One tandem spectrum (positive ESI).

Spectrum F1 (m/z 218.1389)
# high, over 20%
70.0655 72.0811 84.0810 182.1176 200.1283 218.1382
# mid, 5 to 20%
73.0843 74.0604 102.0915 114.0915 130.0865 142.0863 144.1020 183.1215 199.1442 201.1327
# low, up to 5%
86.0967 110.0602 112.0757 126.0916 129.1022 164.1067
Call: The ion is C10H20NO4+. tR 0.2 min.
Annotated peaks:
70.0655 C4H8N+
72.0811 C4H10N+
74.0604 C3H8NO+
84.0810 C5H10N+
86.0967 C5H12N+
102.0915 C5H12NO+
112.0757 C6H10NO+
114.0915 C6H12NO+
130.0865 C6H12NO2+ (loss of C4H8O2)
142.0863 C7H12NO2+ (loss of C3H8O2)
144.1020 C7H14NO2+ (loss of C3H6O2)
164.1067 C10H14NO+ (loss of 3 H2O)
182.1176 C10H16NO2+ (loss of 2 H2O)
200.1283 C10H18NO3+ (loss of H2O)
218.1382 C10H20NO4+ (precursor)

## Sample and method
Sample origin: Homo sapiens
Mass spectrometer: Q Exactive
Material: saliva
Time: waking
Extract: 80% methanol
Project: SEED - Saliva Dataset
